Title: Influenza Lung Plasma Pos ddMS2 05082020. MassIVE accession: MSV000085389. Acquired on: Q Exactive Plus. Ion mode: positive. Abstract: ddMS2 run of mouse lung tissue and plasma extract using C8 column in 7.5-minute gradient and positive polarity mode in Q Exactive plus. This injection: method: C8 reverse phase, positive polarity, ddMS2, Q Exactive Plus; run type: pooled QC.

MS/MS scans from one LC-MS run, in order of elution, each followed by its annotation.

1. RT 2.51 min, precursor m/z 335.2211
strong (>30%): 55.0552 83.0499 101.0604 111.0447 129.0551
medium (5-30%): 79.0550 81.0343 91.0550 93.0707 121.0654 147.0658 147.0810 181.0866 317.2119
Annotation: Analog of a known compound (CCC=CCC(O)C=CC1C(O)CC2OC(=CCCCC(=O)O)CC21); mass difference -15.9949, -O. (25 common, 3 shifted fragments) Ion C20H31O4+, neutral C20H30O4. Most simply one oxygen fewer (a deoxy form), position undetermined. Treat the relationship as a lead only.
Assigned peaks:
  317.2119: C20H29O3+ (H2O lost)
  181.0866: C10H13O3+
  147.0810: C10H11O+
  147.0658: C6H11O4+
  129.0551: C6H9O3+
  121.0654: C8H9O+
  111.0447: C6H7O2+
  101.0604: C5H9O2+
  93.0707: C7H9+
  91.0550: C7H7+
  83.0499: C5H7O+
  79.0550: C6H7+
  55.0552: C4H7+

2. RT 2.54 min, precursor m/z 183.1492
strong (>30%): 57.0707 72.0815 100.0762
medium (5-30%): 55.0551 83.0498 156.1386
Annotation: The ion is C10H19N2O+. Confidence 1.00.
Assigned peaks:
  156.1386: C9H18NO+ (HCN lost)
  100.0762: C5H10NO+ (C5H9N lost)
  83.0498: C5H7O+
  72.0815: C4H10N+
  57.0707: C4H9+
  55.0551: C4H7+

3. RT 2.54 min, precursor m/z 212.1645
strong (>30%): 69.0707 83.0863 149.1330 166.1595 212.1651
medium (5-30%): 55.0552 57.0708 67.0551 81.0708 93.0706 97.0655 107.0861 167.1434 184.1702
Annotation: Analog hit: Dodecanedioic acid | O=C(O)CCCCCCCCCCC(=O)O | [M+H-H2O]+ | delta -0.9840 | +HN -O. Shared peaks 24, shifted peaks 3. That gives C12H22NO2+. The scaffold is a hypothesis.
Assigned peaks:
  212.1651: C12H22NO2+ (precursor)
  167.1434: C11H19O+ (CH3NO lost)
  166.1595: C11H20N+ (CH2O2 lost)
  149.1330: C11H17+ (CH5NO2 lost)
  107.0861: C8H11+
  97.0655: C6H9O+
  93.0706: C7H9+
  83.0863: C6H11+
  81.0708: C6H9+
  69.0707: C5H9+
  67.0551: C5H7+
  57.0708: C4H9+
  55.0552: C4H7+

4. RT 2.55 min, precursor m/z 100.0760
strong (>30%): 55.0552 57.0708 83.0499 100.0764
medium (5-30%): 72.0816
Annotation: The ion is C5H10NO+. Confidence 1.00.
Assigned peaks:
  100.0764: C5H10NO+ (precursor)
  83.0499: C5H7O+ (NH3 lost)
  72.0816: C4H10N+ (CO lost)
  57.0708: C4H9+ (HNCO lost)
  55.0552: C4H7+ (CH3NO lost)

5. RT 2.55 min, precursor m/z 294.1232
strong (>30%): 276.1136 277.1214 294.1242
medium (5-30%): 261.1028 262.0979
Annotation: Ion C17H16N3O2+, likely [M+H]+ of C17H15N3O2; structure open. Confidence 0.97.
Assigned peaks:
  294.1242: C17H16N3O2+ (precursor)
  277.1214: C17H15N3O+•
  276.1136: C17H14N3O+ (H2O lost)
  262.0979: C16H12N3O+ (CH4O lost)
Possible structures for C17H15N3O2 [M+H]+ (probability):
  0.27 4-(6-benzyl-4-hydroxy-5-iminopyrazin-2-yl)phenol, N=c1c(Cc2ccccc2)nc(-c2ccc(O)cc2)cn1O
  0.73 other

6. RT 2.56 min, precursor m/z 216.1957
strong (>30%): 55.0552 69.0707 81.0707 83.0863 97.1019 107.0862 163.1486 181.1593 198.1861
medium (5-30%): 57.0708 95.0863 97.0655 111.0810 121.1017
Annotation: The ion is C12H26NO2+. Likely class: Fatty Acyls. Confidence 1.00.
Assigned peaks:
  198.1861: C12H24NO+ (H2O lost)
  181.1593: C12H21O+ (H2O + NH3 lost)
  163.1486: C12H19+ (2 H2O + NH3 lost)
  121.1017: C9H13+ (C3H13NO2 lost)
  111.0810: C7H11O+
  107.0862: C8H11+
  97.1019: C7H13+
  97.0655: C6H9O+
  95.0863: C7H11+
  83.0863: C6H11+
  81.0707: C6H9+
  69.0707: C5H9+
  57.0708: C4H9+
  55.0552: C4H7+

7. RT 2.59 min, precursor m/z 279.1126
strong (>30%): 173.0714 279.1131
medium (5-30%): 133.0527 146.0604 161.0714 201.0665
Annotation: Ion C17H15N2O2+, likely [M+H]+ of C17H14N2O2; structure open. Confidence 1.00.
Assigned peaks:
  279.1131: C17H15N2O2+ (precursor)
  201.0665: C11H9N2O2+ (C6H6 lost)
  173.0714: C10H9N2O+
  161.0714: C9H9N2O+
  146.0604: C9H8NO+
  133.0527: C8H7NO+•
Possible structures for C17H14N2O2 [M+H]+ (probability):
  0.15 3-benzyl-5-(4-hydroxyphenyl)-1H-pyrazin-2-one, O=c1[nH]cc(-c2ccc(O)cc2)nc1Cc1ccccc1
  0.85 other

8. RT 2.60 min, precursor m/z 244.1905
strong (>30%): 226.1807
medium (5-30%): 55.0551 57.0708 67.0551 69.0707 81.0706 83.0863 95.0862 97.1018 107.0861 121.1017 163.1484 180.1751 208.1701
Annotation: Ion C13H26NO3+, likely [M+H]+ of C13H25NO3; structure open. Likely class: Fatty Acyls. Confidence 0.99.
Assigned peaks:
  226.1807: C13H24NO2+ (H2O lost)
  208.1701: C13H22NO+ (2 H2O lost)
  180.1751: C12H22N+ (CH2O2 + H2O lost)
  163.1484: C12H19+ (CH7NO3 lost)
  121.1017: C9H13+
  107.0861: C8H11+
  97.1018: C7H13+
  95.0862: C7H11+
  83.0863: C6H11+
  81.0706: C6H9+
  69.0707: C5H9+
  67.0551: C5H7+
  57.0708: C4H9+
  55.0551: C4H7+
Possible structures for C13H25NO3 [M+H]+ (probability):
  0.21 13-amino-13-oxotridecanoic acid, NC(=O)CCCCCCCCCCCC(=O)O (in silico)
  0.79 other

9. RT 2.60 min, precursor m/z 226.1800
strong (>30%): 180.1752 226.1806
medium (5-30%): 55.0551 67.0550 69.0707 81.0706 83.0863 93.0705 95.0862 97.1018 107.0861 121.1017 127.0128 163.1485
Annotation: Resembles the [M+H-H2O]+ spectrum of FA 13:1;O2 (m/z 227.1642); the precursor differs by +HN -O. 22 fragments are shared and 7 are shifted. That gives C13H24NO2+. Likely change: O replaced by NH (such as acid to amide). Treat the relationship as a lead only. May be an in-source fragment of 8.
Assigned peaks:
  226.1806: C13H24NO2+ (precursor)
  180.1752: C12H22N+ (CH2O2 lost)
  163.1485: C12H19+ (CH5NO2 lost)
  121.1017: C9H13+
  107.0861: C8H11+
  97.1018: C7H13+
  95.0862: C7H11+
  93.0705: C7H9+
  83.0863: C6H11+
  81.0706: C6H9+
  69.0707: C5H9+
  67.0550: C5H7+
  55.0551: C4H7+

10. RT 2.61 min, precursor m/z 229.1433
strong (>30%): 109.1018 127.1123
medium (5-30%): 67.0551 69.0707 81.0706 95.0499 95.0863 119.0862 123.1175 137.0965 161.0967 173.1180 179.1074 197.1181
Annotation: Ion C12H21O4+, likely [M+H]+ of C12H20O4; structure open. Confidence 0.99.
Assigned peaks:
  197.1181: C11H17O3+ (CH4O lost)
  179.1074: C11H15O2+ (CH6O2 lost)
  173.1180: C9H17O3+ (C3H4O lost)
  161.0967: C11H13O+ (CH8O3 lost)
  137.0965: C9H13O+ (C3H8O3 lost)
  127.1123: C8H15O+
  123.1175: C9H15+
  119.0862: C9H11+
  109.1018: C8H13+
  95.0863: C7H11+
  95.0499: C6H7O+
  81.0706: C6H9+
  69.0707: C5H9+
  67.0551: C5H7+

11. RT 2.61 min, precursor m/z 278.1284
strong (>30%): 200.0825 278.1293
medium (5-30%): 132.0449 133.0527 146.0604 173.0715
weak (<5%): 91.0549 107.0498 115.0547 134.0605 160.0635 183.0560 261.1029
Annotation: Level 3: C17H15N3O | [M+H]+ | Coelenteramine or isomer | Nc1ncc(-c2ccc(O)cc2)nc1Cc1ccccc1.
Assigned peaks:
  278.1293: C17H16N3O+ (precursor)
  261.1029: C17H13N2O+ (NH3 lost)
  200.0825: C11H10N3O+ (C6H6 lost)
  173.0715: C10H9N2O+
  146.0604: C9H8NO+
  132.0449: C8H6NO+

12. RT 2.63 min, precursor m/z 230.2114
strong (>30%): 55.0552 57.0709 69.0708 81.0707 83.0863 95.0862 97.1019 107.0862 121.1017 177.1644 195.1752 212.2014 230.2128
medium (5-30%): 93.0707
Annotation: The ion is C13H28NO2+. Likely class: Fatty Acyls. Confidence 0.99.
Assigned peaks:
  230.2128: C13H28NO2+ (precursor)
  212.2014: C13H26NO+ (H2O lost)
  195.1752: C13H23O+ (H2O + NH3 lost)
  177.1644: C13H21+ (2 H2O + NH3 lost)
  121.1017: C9H13+
  107.0862: C8H11+
  97.1019: C7H13+
  95.0862: C7H11+
  93.0707: C7H9+
  83.0863: C6H11+
  81.0707: C6H9+
  69.0708: C5H9+
  57.0709: C4H9+
  55.0552: C4H7+

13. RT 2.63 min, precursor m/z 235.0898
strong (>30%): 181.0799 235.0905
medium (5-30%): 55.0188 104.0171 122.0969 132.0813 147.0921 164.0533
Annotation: Ion C12H15N2OS+, likely [M+H]+ of C12H14N2OS; structure open. Confidence 0.98.
Assigned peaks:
  235.0905: C12H15N2OS+ (precursor)
  181.0799: C9H13N2S+ (C3H2O lost)
  164.0533: C9H10NS+ (C3H5NO lost)
  147.0921: C9H11N2+ (C3H4OS lost)
  132.0813: C9H10N+
  122.0969: C8H12N+
  104.0171: C3H6NOS+
  55.0188: C3H3O+
Possible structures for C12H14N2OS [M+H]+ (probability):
  0.49 2-(2,6-dimethylphenyl)imino-1,3-thiazinan-4-one, Cc1cccc(C)c1N=C1NC(=O)CCS1
  0.13 2-(2,4-dimethylphenyl)imino-1,3-thiazinan-4-one, Cc1ccc(N=C2NC(=O)CCS2)c(C)c1
  0.38 other

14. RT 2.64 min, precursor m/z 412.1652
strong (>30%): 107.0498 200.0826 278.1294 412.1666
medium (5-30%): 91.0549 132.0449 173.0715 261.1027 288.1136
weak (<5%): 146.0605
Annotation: [M+H]+, C25H21N3O3, O=C(Cc1ccc(O)cc1)Nc1ncc(-c2ccc(O)cc2)nc1Cc1ccccc1, Coelenteramide [level 2] No standard was run, so an isomer is possible. Compound class: Benzene and substituted derivatives.
Assigned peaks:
  412.1666: C25H22N3O3+ (precursor)
  288.1136: C18H14N3O+
  278.1294: C17H16N3O+ (*Nc1ncc(-c2ccc(O)cc2)nc1Cc1ccccc1)
  261.1027: C17H13N2O+ (*c1ncc(-c2ccc(O)cc2)nc1Cc1ccccc1)
  200.0826: C11H10N3O+
  107.0498: C7H7O+ hydroxybenzyl
  91.0549: C7H7+ benzyl/tropylium

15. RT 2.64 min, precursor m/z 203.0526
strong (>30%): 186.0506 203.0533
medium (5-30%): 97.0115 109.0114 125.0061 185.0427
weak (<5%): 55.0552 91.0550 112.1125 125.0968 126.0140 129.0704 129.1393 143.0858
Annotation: Level 3: C12H10OS | [M+H]+ | Diphenylsulfoxide or isomer | O=S(c1ccccc1)c1ccccc1.
Assigned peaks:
  203.0533: C12H11OS+ (precursor)
  186.0506: C12H10S+•
  185.0427: C12H9S+ (H2O lost)
  125.0061: C6H5OS+ (C6H6 lost)
  109.0114: C6H5S+ (C6H6O lost)
  97.0115: C5H5S+

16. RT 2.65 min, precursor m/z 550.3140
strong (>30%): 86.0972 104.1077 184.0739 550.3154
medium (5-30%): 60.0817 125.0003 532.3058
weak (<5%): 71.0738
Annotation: The ion is C26H49NO9P+. Likely class: Glycerophospholipids. Confidence 0.93.
Assigned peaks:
  550.3154: C26H49NO9P+ (precursor)
  532.3058: C26H47NO8P+ (H2O lost)
  184.0739: C5H15NO4P+
  125.0003: C2H6O4P+
  104.1077: C5H14NO+
  86.0972: C5H12N+
  60.0817: C3H10N+

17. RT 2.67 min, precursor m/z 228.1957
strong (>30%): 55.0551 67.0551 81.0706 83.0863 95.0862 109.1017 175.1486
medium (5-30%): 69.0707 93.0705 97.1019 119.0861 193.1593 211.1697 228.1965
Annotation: The ion is C13H26NO2+. Confidence 0.98.
Assigned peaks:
  228.1965: C13H26NO2+ (precursor)
  211.1697: C13H23O2+ (NH3 lost)
  193.1593: C13H21O+ (H2O + NH3 lost)
  175.1486: C13H19+ (2 H2O + NH3 lost)
  119.0861: C9H11+
  109.1017: C8H13+
  97.1019: C7H13+
  95.0862: C7H11+
  93.0705: C7H9+
  83.0863: C6H11+
  81.0706: C6H9+
  69.0707: C5H9+
  67.0551: C5H7+
  55.0551: C4H7+

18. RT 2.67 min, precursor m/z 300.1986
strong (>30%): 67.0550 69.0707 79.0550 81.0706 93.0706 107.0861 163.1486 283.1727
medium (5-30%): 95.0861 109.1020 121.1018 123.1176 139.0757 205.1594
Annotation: The ion is C16H30NO2S+. Confidence 0.93.
Assigned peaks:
  205.1594: C14H21O+ (C2H9NOS lost)
  163.1486: C12H19+
  139.0757: C8H11O2+
  123.1176: C9H15+
  121.1018: C9H13+
  109.1020: C8H13+
  107.0861: C8H11+
  95.0861: C7H11+
  93.0706: C7H9+
  81.0706: C6H9+
  79.0550: C6H7+
  69.0707: C5H9+
  67.0550: C5H7+

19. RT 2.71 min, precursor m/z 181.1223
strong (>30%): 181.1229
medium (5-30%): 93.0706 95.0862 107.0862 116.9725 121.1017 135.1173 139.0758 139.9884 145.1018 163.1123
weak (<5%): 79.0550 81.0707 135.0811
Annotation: Level 2: Dihydroactinidiolide | C11H16O2 | [M+H]+ | CC12CCCC(C)(C)C1=CC(=O)O2 No standard was run, so an isomer is possible.
Assigned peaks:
  181.1229: C11H17O2+ (precursor)
  163.1123: C11H15O+ (H2O lost)
  145.1018: C11H13+ (2 H2O lost)
  139.0758: C8H11O2+ (C3H6 lost)
  135.1173: C10H15+ (CH2O2 lost)
  121.1017: C9H13+ (C2H4O2 lost)
  107.0862: C8H11+ (C3H6O2 lost)
  95.0862: C7H11+ (C4H6O2 lost)
  93.0706: C7H9+ (C4H8O2 lost)
  81.0707: C6H9+
  79.0550: C6H7+

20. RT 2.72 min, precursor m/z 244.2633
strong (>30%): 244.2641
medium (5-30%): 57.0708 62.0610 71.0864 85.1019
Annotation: Ion C15H34NO+, likely [M+H]+ of C15H33NO; structure open. Confidence 0.99.
Assigned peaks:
  244.2641: C15H34NO+ (precursor)
  85.1019: C6H13+
  71.0864: C5H11+
  62.0610: C2H8NO+
  57.0708: C4H9+
Possible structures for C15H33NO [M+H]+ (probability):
  0.16 2-(tridecan-2-ylamino)ethanol, CCCCCCCCCCCC(C)NCCO
  0.84 other
